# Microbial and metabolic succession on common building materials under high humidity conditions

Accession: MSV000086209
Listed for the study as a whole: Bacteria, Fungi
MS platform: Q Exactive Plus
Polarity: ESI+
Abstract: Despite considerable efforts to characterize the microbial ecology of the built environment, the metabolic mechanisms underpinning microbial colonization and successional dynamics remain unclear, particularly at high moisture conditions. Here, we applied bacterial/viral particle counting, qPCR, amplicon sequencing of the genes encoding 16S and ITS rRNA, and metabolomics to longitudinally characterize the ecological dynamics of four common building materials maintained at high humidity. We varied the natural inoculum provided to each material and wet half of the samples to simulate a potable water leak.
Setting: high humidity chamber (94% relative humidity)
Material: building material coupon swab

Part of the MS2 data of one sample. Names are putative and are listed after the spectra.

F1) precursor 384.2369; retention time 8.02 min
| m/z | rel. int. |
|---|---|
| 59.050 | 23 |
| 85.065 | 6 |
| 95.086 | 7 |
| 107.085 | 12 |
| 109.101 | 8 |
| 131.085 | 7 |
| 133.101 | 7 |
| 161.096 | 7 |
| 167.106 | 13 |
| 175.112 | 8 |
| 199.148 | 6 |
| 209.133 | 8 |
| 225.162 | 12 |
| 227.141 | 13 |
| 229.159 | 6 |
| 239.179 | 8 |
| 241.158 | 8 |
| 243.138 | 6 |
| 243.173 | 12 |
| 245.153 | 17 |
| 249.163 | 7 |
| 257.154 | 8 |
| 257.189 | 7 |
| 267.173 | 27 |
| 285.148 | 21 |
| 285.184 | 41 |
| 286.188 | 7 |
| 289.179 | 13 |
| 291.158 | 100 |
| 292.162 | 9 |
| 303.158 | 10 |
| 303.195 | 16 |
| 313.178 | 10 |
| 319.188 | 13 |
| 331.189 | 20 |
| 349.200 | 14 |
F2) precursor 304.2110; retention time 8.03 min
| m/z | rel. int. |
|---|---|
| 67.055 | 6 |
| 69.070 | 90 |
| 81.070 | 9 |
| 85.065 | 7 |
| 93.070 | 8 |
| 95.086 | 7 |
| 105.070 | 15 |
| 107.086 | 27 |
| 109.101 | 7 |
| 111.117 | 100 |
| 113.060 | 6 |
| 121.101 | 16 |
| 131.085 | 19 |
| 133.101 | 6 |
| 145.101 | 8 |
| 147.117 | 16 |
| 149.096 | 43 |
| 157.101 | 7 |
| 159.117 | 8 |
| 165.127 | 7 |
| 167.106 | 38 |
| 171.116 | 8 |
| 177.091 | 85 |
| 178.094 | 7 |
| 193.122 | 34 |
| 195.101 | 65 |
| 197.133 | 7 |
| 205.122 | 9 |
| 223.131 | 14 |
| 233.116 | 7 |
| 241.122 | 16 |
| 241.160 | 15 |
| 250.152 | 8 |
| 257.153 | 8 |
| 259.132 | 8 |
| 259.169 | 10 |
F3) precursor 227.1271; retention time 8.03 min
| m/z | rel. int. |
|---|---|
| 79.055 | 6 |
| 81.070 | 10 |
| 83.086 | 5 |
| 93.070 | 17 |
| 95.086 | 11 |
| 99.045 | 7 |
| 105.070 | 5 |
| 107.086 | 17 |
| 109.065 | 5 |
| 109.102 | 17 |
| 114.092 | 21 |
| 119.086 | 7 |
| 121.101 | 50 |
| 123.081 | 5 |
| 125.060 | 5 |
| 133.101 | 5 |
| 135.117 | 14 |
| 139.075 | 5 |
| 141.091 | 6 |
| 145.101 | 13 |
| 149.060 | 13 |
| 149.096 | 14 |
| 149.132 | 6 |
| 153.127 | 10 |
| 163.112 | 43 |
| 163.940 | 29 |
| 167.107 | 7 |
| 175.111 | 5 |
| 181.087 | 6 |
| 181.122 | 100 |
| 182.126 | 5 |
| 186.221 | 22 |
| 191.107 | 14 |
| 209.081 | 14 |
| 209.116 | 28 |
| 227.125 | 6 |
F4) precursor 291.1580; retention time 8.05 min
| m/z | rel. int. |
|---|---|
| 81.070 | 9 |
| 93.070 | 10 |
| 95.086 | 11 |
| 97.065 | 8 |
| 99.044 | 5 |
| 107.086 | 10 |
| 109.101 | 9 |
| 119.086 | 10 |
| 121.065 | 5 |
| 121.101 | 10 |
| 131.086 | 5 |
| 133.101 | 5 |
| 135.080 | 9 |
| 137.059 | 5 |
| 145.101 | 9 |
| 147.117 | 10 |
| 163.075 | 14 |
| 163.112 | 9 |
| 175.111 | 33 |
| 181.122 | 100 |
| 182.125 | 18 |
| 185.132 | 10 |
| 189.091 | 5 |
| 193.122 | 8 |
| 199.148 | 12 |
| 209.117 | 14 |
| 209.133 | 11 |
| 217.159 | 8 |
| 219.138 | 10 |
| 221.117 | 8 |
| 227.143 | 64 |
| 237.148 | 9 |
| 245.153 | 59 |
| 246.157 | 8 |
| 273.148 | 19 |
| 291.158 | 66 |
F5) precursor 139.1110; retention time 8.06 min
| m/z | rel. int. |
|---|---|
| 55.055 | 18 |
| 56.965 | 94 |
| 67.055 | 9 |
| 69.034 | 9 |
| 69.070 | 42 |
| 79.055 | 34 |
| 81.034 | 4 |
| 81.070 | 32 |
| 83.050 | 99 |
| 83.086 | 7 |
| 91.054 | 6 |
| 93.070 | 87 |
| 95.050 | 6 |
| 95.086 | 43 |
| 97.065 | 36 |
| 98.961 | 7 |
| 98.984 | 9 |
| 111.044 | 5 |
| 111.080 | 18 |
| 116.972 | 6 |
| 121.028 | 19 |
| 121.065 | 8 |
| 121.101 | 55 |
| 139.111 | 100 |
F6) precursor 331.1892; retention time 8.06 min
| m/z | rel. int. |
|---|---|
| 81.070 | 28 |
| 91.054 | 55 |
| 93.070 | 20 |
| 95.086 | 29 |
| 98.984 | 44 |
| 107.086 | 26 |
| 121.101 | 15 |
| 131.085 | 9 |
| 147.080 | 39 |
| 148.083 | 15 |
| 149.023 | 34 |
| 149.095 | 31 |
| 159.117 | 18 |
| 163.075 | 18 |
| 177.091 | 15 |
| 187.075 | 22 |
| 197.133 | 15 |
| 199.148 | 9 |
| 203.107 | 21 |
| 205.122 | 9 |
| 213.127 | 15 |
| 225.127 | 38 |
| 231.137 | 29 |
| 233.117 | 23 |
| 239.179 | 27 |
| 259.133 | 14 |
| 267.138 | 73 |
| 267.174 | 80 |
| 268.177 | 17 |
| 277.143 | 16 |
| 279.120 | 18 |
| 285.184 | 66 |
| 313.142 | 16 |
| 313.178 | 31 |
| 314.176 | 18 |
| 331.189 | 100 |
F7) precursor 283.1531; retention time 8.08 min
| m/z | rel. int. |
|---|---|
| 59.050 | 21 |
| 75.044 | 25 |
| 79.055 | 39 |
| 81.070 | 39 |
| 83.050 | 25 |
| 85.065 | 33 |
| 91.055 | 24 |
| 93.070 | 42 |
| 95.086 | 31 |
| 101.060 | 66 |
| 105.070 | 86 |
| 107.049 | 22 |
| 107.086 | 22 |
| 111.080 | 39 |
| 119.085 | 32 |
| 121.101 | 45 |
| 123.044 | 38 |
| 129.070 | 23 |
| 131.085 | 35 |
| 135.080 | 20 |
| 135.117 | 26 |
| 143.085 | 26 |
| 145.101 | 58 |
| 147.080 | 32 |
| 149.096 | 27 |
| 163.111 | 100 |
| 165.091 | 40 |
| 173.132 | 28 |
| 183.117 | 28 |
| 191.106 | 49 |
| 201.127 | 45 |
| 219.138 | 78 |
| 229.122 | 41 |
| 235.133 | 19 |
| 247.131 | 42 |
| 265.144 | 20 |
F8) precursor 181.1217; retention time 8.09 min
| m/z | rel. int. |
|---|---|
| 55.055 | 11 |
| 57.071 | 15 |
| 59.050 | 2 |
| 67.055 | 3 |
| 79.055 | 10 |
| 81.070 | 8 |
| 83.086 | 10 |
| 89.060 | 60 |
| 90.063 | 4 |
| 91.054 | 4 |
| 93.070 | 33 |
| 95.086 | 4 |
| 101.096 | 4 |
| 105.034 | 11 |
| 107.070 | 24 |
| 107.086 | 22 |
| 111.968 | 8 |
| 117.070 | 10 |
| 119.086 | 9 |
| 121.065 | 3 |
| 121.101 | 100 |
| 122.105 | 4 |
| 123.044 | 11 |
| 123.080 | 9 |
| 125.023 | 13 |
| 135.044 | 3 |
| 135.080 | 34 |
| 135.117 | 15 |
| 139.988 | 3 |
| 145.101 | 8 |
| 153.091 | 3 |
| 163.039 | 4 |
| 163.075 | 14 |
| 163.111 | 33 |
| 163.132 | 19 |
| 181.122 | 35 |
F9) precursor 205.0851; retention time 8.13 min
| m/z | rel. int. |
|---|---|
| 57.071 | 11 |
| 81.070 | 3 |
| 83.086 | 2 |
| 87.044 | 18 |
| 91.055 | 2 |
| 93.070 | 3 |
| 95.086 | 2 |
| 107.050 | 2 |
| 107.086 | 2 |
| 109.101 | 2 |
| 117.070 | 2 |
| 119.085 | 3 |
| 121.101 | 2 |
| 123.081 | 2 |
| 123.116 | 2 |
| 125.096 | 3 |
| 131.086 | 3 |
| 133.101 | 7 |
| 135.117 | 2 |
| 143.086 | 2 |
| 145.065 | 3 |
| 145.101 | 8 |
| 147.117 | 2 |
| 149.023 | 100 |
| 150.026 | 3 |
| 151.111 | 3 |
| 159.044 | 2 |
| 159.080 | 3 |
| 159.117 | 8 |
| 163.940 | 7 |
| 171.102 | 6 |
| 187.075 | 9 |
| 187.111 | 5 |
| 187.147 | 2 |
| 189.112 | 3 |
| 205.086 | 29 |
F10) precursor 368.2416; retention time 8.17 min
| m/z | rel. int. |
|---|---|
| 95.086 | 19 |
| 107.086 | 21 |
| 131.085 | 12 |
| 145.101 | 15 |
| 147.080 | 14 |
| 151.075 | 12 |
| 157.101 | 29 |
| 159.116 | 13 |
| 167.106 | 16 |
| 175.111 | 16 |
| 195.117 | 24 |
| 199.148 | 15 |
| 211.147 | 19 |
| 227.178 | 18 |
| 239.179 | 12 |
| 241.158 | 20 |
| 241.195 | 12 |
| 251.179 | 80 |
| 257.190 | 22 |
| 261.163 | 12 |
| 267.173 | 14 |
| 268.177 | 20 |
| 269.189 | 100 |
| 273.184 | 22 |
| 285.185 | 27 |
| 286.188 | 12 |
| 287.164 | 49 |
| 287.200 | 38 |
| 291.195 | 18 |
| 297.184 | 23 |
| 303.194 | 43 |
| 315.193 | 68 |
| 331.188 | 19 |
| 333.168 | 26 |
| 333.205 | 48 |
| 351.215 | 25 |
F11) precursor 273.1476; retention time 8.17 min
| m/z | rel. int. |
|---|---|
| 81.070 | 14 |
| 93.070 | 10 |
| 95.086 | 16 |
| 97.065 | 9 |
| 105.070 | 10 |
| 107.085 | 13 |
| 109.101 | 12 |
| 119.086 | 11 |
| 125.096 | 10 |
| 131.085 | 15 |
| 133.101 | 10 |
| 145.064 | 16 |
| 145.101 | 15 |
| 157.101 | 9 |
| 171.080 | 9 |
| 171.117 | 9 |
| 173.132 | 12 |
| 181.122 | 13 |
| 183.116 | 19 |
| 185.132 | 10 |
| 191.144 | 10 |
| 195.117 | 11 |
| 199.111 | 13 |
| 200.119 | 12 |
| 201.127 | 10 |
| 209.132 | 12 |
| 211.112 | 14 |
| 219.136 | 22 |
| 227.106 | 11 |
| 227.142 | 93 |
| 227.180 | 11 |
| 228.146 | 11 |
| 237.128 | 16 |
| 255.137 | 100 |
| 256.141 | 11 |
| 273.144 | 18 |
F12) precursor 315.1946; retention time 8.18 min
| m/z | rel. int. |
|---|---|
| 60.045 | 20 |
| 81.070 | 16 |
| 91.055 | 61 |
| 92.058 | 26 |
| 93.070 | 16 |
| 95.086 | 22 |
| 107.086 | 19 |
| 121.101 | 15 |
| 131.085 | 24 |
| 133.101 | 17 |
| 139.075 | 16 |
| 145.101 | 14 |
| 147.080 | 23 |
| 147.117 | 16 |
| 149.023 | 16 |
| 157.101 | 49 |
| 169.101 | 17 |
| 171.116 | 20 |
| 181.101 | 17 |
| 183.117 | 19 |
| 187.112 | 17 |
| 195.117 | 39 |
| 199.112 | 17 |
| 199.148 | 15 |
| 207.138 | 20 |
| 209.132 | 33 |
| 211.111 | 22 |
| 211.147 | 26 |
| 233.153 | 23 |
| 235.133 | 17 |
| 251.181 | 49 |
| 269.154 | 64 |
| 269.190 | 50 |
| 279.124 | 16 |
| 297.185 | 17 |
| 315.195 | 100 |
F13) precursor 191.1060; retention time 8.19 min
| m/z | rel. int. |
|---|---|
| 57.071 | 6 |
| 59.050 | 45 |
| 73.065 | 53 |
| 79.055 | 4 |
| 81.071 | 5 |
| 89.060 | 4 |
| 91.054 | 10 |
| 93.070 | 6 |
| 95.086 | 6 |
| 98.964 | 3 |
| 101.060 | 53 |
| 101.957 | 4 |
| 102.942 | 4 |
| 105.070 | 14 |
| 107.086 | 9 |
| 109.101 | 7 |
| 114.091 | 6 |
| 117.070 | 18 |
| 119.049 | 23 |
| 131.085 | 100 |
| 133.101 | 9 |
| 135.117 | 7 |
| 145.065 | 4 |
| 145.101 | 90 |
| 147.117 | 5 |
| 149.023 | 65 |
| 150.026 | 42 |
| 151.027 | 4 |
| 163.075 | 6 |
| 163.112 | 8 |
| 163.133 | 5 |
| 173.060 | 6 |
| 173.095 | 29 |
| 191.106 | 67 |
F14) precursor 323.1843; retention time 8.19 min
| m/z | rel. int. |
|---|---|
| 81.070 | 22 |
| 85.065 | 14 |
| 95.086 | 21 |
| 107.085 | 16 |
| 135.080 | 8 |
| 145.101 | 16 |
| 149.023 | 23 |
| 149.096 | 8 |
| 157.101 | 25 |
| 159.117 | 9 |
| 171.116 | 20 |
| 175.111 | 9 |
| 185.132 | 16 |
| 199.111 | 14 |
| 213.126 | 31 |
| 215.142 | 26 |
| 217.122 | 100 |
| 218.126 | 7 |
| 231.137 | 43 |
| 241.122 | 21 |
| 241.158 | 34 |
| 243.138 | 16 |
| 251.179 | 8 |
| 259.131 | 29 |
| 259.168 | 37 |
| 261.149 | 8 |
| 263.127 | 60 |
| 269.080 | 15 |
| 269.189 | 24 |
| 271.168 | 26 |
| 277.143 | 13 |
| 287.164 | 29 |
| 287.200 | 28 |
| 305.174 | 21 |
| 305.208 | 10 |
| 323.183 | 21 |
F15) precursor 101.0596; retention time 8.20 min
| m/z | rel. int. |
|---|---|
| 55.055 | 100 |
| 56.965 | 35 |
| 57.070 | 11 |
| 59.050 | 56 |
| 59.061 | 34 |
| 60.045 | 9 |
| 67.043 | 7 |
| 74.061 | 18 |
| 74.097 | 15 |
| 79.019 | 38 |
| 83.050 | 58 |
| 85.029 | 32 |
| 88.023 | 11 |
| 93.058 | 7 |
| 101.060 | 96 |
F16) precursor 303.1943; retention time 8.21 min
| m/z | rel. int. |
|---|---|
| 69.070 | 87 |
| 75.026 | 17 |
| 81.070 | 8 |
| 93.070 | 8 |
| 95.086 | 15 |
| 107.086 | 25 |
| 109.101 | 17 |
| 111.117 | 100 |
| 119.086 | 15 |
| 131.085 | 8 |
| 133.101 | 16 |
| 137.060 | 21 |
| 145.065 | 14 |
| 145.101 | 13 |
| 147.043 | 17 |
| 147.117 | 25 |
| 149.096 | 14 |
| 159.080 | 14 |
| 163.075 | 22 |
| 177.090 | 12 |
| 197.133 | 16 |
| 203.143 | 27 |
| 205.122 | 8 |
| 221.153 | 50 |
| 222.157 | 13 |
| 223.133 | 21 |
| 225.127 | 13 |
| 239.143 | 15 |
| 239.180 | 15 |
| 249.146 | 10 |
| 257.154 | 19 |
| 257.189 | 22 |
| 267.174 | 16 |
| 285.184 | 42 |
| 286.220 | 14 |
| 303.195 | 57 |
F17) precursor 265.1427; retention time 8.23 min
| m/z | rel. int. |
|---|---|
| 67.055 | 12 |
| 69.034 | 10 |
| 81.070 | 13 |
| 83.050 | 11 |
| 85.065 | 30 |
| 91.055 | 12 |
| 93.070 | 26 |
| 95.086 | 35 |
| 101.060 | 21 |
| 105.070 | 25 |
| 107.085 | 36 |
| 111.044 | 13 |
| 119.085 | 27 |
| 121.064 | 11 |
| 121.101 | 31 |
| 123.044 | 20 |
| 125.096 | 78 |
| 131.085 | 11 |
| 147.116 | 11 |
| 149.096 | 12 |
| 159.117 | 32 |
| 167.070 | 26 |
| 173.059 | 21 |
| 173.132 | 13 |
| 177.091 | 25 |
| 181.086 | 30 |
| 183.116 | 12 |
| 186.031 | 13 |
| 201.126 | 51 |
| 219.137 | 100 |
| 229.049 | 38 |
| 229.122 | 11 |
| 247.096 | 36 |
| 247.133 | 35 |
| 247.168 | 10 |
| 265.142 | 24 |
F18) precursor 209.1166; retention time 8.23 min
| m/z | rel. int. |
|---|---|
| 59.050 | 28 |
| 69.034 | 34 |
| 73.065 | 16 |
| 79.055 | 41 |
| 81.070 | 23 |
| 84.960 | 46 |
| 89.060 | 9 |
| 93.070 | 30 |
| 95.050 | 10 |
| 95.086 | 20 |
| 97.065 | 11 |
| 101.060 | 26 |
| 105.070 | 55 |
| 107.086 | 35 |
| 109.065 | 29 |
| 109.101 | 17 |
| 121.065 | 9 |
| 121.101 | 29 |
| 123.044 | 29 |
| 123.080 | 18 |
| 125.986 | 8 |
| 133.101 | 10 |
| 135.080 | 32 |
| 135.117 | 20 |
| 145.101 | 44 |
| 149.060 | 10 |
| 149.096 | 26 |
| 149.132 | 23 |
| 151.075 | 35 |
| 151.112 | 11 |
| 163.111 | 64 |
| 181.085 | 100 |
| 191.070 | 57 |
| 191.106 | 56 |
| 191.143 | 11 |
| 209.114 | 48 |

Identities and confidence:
F1 (384.2369): Likely formula C20H30O6 ([M+NH4]+, ion C20H34NO6+).
Peaks:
- 349.200 C20H29O5+
- 331.189 C20H27O4+
- 313.178 C20H25O3+
- 303.195 C19H27O3+
- 303.158 C18H23O4+
- 291.158 C17H23O4+
- 289.179 C18H25O3+
- 285.184 C19H25O2+
- 285.148 C18H21O3+
- 267.173 C19H23O+
- 257.189 C18H25O+
- 257.154 C17H21O2+
- 249.163 C19H21+
- 241.158 C17H21O+
- 239.179 C18H23+
- 209.133 C16H17+
- 199.148 C15H19+
- 175.112 C12H15O+
- 167.106 C10H15O2+
- 161.096 C11H13O+
- 133.101 C10H13+
- 131.085 C10H11+
- 109.101 C8H13+
- 107.085 C8H11+
- 95.086 C7H11+
- 85.065 C5H9O+
- 59.050 C3H7O+
F2 (304.2110): Likely formula C15H26O5 ([M+NH4]+, ion C15H30NO5+).
Peaks:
- 205.122 C13H17O2+
- 193.122 C12H17O2+
- 171.116 C13H15+
- 167.106 C10H15O2+
- 165.127 C11H17O+
- 159.117 C12H15+
- 157.101 C12H13+
- 149.096 C10H13O+
- 147.117 C11H15+
- 145.101 C11H13+
- 133.101 C10H13+
- 131.085 C10H11+
- 121.101 C9H13+
- 113.060 C6H9O2+
- 111.117 C8H15+
- 109.101 C8H13+
- 107.086 C8H11+
- 105.070 C8H9+
- 95.086 C7H11+
- 93.070 C7H9+
- 85.065 C5H9O+
- 81.070 C6H9+
- 69.070 C5H9+
- 67.055 C5H7+
F3 (227.1271): Likely formula C12H18O4 ([M+H]+, ion C12H19O4+).
Peaks:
- 227.125 C12H19O4+ (precursor)
- 191.107 C12H15O2+
- 181.122 C11H17O2+
- 181.087 C10H13O3+
- 167.107 C10H15O2+
- 163.112 C11H15O+
- 153.127 C10H17O+
- 149.132 C11H17+
- 149.096 C10H13O+
- 149.060 C9H9O2+
- 145.101 C11H13+
- 141.091 C8H13O2+
- 139.075 C8H11O2+
- 135.117 C10H15+
- 133.101 C10H13+
- 125.060 C7H9O2+
- 123.081 C8H11O+
- 121.101 C9H13+
- 119.086 C9H11+
- 109.102 C8H13+
- 109.065 C7H9O+
- 107.086 C8H11+
- 105.070 C8H9+
- 99.045 C5H7O2+
- 95.086 C7H11+
- 93.070 C7H9+
- 83.086 C6H11+
- 81.070 C6H9+
- 79.055 C6H7+
F4 (291.1580): The ion is C17H23O4+.
Peaks:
- 291.158 C17H23O4+ (precursor)
- 273.148 C17H21O3+
- 245.153 C16H21O2+
- 237.148 C14H21O3+
- 227.143 C16H19O+
- 221.117 C13H17O3+
- 219.138 C14H19O2+
- 217.159 C15H21O+
- 209.133 C16H17+
- 209.117 C12H17O3+
- 199.148 C15H19+
- 193.122 C12H17O2+
- 189.091 C12H13O2+
- 185.132 C14H17+
- 181.122 C11H17O2+
- 175.111 C12H15O+
- 163.112 C11H15O+
- 163.075 C10H11O2+
- 147.117 C11H15+
- 145.101 C11H13+
- 137.059 C8H9O2+
- 135.080 C9H11O+
- 133.101 C10H13+
- 131.086 C10H11+
- 121.101 C9H13+
- 121.065 C8H9O+
- 119.086 C9H11+
- 109.101 C8H13+
- 107.086 C8H11+
- 99.044 C5H7O2+
- 97.065 C6H9O+
- 95.086 C7H11+
- 93.070 C7H9+
- 81.070 C6H9+
F5 (139.1110): The ion is C9H15O+.
Peaks:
- 139.111 C9H15O+ (precursor)
- 121.101 C9H13+
- 111.080 C7H11O+
- 97.065 C6H9O+
- 95.086 C7H11+
- 95.050 C6H7O+
- 93.070 C7H9+
- 91.054 C7H7+
- 83.086 C6H11+
- 83.050 C5H7O+
- 81.070 C6H9+
- 81.034 C5H5O+
- 79.055 C6H7+
- 69.070 C5H9+
- 69.034 C4H5O+
- 67.055 C5H7+
- 55.055 C4H7+
F6 (331.1892): The ion is C20H27O4+.
Peaks:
- 331.189 C20H27O4+ (precursor)
- 313.178 C20H25O3+
- 285.184 C19H25O2+
- 277.143 C16H21O4+
- 267.174 C19H23O+
- 267.138 C18H19O2+
- 259.133 C16H19O3+
- 239.179 C18H23+
- 233.117 C14H17O3+
- 231.137 C15H19O2+
- 225.127 C16H17O+
- 213.127 C15H17O+
- 205.122 C13H17O2+
- 203.107 C13H15O2+
- 199.148 C15H19+
- 197.133 C15H17+
- 187.075 C12H11O2+
- 177.091 C11H13O2+
- 163.075 C10H11O2+
- 159.117 C12H15+
- 149.095 C10H13O+
- 149.023 C8H5O3+
- 147.080 C10H11O+
- 131.085 C10H11+
- 121.101 C9H13+
- 107.086 C8H11+
- 95.086 C7H11+
- 93.070 C7H9+
- 91.054 C7H7+
- 81.070 C6H9+
F7 (283.1531): Likely formula C15H22O5 ([M+H]+, ion C15H23O5+).
Candidates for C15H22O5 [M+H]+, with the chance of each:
- artemisinin, CC1CCC2C(C)C(=O)OC3OC4(C)CCC1C32OO4: 11%
- something else: 89%
Peaks:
- 265.144 C15H21O4+
- 235.133 C14H19O3+
- 229.122 C15H17O2+
- 219.138 C14H19O2+
- 201.127 C14H17O+
- 191.106 C12H15O2+
- 183.117 C14H15+
- 173.132 C13H17+
- 165.091 C10H13O2+
- 163.111 C11H15O+
- 149.096 C10H13O+
- 147.080 C10H11O+
- 145.101 C11H13+
- 143.085 C11H11+
- 135.117 C10H15+
- 135.080 C9H11O+
- 131.085 C10H11+
- 129.070 C10H9+
- 123.044 C7H7O2+
- 121.101 C9H13+
- 119.085 C9H11+
- 111.080 C7H11O+
- 107.086 C8H11+
- 107.049 C7H7O+
- 105.070 C8H9+
- 101.060 C5H9O2+
- 95.086 C7H11+
- 93.070 C7H9+
- 91.055 C7H7+
- 85.065 C5H9O+
- 83.050 C5H7O+
- 81.070 C6H9+
- 79.055 C6H7+
- 75.044 C3H7O2+
- 59.050 C3H7O+
F8 (181.1217): The ion is C11H17O2+.
Peaks:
- 181.122 C11H17O2+ (precursor)
- 163.111 C11H15O+
- 145.101 C11H13+
- 135.117 C10H15+
- 135.080 C9H11O+
- 123.080 C8H11O+
- 123.044 C7H7O2+
- 121.101 C9H13+
- 119.086 C9H11+
- 117.070 C9H9+
- 107.086 C8H11+
- 95.086 C7H11+
- 93.070 C7H9+
- 83.086 C6H11+
- 81.070 C6H9+
- 79.055 C6H7+
- 57.071 C4H9+
- 55.055 C4H7+
F9 (205.0851): The ion is C12H13O3+.
Peaks:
- 205.086 C12H13O3+ (precursor)
- 187.075 C12H11O2+
- 149.023 C8H5O3+
- 133.101 C10H13+
- 87.044 C4H7O2+
- 57.071 C4H9+
F10 (368.2416): Likely formula C20H30O5 ([M+NH4]+, ion C20H34NO5+).
Peaks:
- 333.205 C20H29O4+
- 303.194 C19H27O3+
- 297.184 C20H25O2+
- 291.195 C18H27O3+
- 287.200 C19H27O2+
- 287.164 C18H23O3+
- 285.185 C19H25O2+
- 273.184 C18H25O2+
- 269.189 C19H25O+
- 267.173 C19H23O+
- 257.190 C18H25O+
- 251.179 C19H23+
- 241.195 C18H25+
- 241.158 C17H21O+
- 239.179 C18H23+
- 199.148 C15H19+
- 195.117 C15H15+
- 175.111 C12H15O+
- 167.106 C10H15O2+
- 159.116 C12H15+
- 157.101 C12H13+
- 151.075 C9H11O2+
- 147.080 C10H11O+
- 145.101 C11H13+
- 131.085 C10H11+
- 107.086 C8H11+
- 95.086 C7H11+
F11 (273.1476): The ion is C17H21O3+.
Peaks:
- 255.137 C17H19O2+
- 227.142 C16H19O+
- 227.106 C15H15O2+
- 211.112 C15H15O+
- 209.132 C16H17+
- 201.127 C14H17O+
- 200.119 C14H16O+•
- 199.111 C14H15O+
- 195.117 C15H15+
- 185.132 C14H17+
- 183.116 C14H15+
- 181.122 C11H17O2+
- 173.132 C13H17+
- 171.117 C13H15+
- 171.080 C12H11O+
- 157.101 C12H13+
- 145.101 C11H13+
- 145.064 C10H9O+
- 133.101 C10H13+
- 131.085 C10H11+
- 125.096 C8H13O+
- 119.086 C9H11+
- 109.101 C8H13+
- 107.085 C8H11+
- 105.070 C8H9+
- 97.065 C6H9O+
- 95.086 C7H11+
- 93.070 C7H9+
- 81.070 C6H9+
F12 (315.1946): The ion is C20H27O3+.
Peaks:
- 315.195 C20H27O3+ (precursor)
- 297.185 C20H25O2+
- 269.190 C19H25O+
- 269.154 C18H21O2+
- 235.133 C14H19O3+
- 233.153 C15H21O2+
- 211.147 C16H19+
- 211.111 C15H15O+
- 209.132 C16H17+
- 207.138 C13H19O2+
- 199.148 C15H19+
- 199.112 C14H15O+
- 195.117 C15H15+
- 187.112 C13H15O+
- 183.117 C14H15+
- 181.101 C14H13+
- 171.116 C13H15+
- 169.101 C13H13+
- 157.101 C12H13+
- 149.023 C8H5O3+
- 147.117 C11H15+
- 147.080 C10H11O+
- 145.101 C11H13+
- 139.075 C8H11O2+
- 133.101 C10H13+
- 131.085 C10H11+
- 121.101 C9H13+
- 107.086 C8H11+
- 95.086 C7H11+
- 93.070 C7H9+
- 91.055 C7H7+
- 81.070 C6H9+
F13 (191.1060): The ion is C12H15O2+.
Peaks:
- 191.106 C12H15O2+ (precursor)
- 173.095 C12H13O+
- 163.112 C11H15O+
- 163.075 C10H11O2+
- 147.117 C11H15+
- 145.101 C11H13+
- 145.065 C10H9O+
- 135.117 C10H15+
- 133.101 C10H13+
- 131.085 C10H11+
- 119.049 C8H7O+
- 117.070 C9H9+
- 109.101 C8H13+
- 107.086 C8H11+
- 105.070 C8H9+
- 101.060 C5H9O2+
- 95.086 C7H11+
- 93.070 C7H9+
- 91.054 C7H7+
- 81.071 C6H9+
- 73.065 C4H9O+
- 59.050 C3H7O+
- 57.071 C4H9+
F14 (323.1843): Likely formula C18H26O5 ([M+H]+, ion C18H27O5+).
Peaks:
- 323.183 C18H27O5+ (precursor)
- 305.174 C18H25O4+
- 287.164 C18H23O3+
- 277.143 C16H21O4+
- 263.127 C15H19O4+
- 261.149 C16H21O3+
- 259.131 C16H19O3+
- 243.138 C16H19O2+
- 241.158 C17H21O+
- 241.122 C16H17O2+
- 231.137 C15H19O2+
- 217.122 C14H17O2+
- 215.142 C15H19O+
- 213.126 C15H17O+
- 185.132 C14H17+
- 175.111 C12H15O+
- 171.116 C13H15+
- 159.117 C12H15+
- 157.101 C12H13+
- 149.096 C10H13O+
- 149.023 C8H5O3+
- 145.101 C11H13+
- 135.080 C9H11O+
- 107.085 C8H11+
- 95.086 C7H11+
- 85.065 C5H9O+
- 81.070 C6H9+
F15 (101.0596): Likely formula C5H8O2 ([M+H]+, ion C5H9O2+).
Candidates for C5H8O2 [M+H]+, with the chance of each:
- Acetylacetone, CC(=O)CC(C)=O: 19%
- 4-Oxopentanal, CC(=O)CCC=O: 10%
- Glutaraldehyde, O=CCCCC=O: 9%
- something else: 62%
Peaks:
- 101.060 C5H9O2+ (precursor)
- 85.029 C4H5O2+
- 83.050 C5H7O+
- 59.050 C3H7O+
- 57.070 C4H9+
- 55.055 C4H7+
F16 (303.1943): The ion is C19H27O3+.
Peaks:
- 303.195 C19H27O3+ (precursor)
- 285.184 C19H25O2+
- 267.174 C19H23O+
- 257.189 C18H25O+
- 257.154 C17H21O2+
- 239.180 C18H23+
- 239.143 C17H19O+
- 225.127 C16H17O+
- 223.133 C13H19O3+
- 221.153 C14H21O2+
- 205.122 C13H17O2+
- 203.143 C14H19O+
- 197.133 C15H17+
- 177.090 C11H13O2+
- 163.075 C10H11O2+
- 159.080 C11H11O+
- 149.096 C10H13O+
- 147.117 C11H15+
- 147.043 C9H7O2+
- 145.101 C11H13+
- 145.065 C10H9O+
- 137.060 C8H9O2+
- 133.101 C10H13+
- 131.085 C10H11+
- 119.086 C9H11+
- 111.117 C8H15+
- 109.101 C8H13+
- 107.086 C8H11+
- 95.086 C7H11+
- 93.070 C7H9+
- 81.070 C6H9+
- 69.070 C5H9+
F17 (265.1427): The ion is C15H21O4+.
Peaks:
- 265.142 C15H21O4+ (precursor)
- 247.133 C15H19O3+
- 229.122 C15H17O2+
- 219.137 C14H19O2+
- 201.126 C14H17O+
- 183.116 C14H15+
- 181.086 C10H13O3+
- 177.091 C11H13O2+
- 173.132 C13H17+
- 167.070 C9H11O3+
- 159.117 C12H15+
- 149.096 C10H13O+
- 147.116 C11H15+
- 131.085 C10H11+
- 125.096 C8H13O+
- 123.044 C7H7O2+
- 121.101 C9H13+
- 121.064 C8H9O+
- 119.085 C9H11+
- 111.044 C6H7O2+
- 107.085 C8H11+
- 105.070 C8H9+
- 101.060 C5H9O2+
- 95.086 C7H11+
- 93.070 C7H9+
- 91.055 C7H7+
- 85.065 C5H9O+
- 83.050 C5H7O+
- 81.070 C6H9+
- 69.034 C4H5O+
- 67.055 C5H7+
F18 (209.1166): The ion is C12H17O3+.
Peaks:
- 191.106 C12H15O2+
- 181.085 C10H13O3+
- 163.111 C11H15O+
- 151.112 C10H15O+
- 151.075 C9H11O2+
- 149.096 C10H13O+
- 149.060 C9H9O2+
- 145.101 C11H13+
- 135.117 C10H15+
- 135.080 C9H11O+
- 133.101 C10H13+
- 123.080 C8H11O+
- 123.044 C7H7O2+
- 121.101 C9H13+
- 121.065 C8H9O+
- 109.101 C8H13+
- 109.065 C7H9O+
- 107.086 C8H11+
- 105.070 C8H9+
- 101.060 C5H9O2+
- 97.065 C6H9O+
- 95.086 C7H11+
- 95.050 C6H7O+
- 93.070 C7H9+
- 81.070 C6H9+
- 79.055 C6H7+
- 73.065 C4H9O+
- 69.034 C4H5O+
- 59.050 C3H7O+
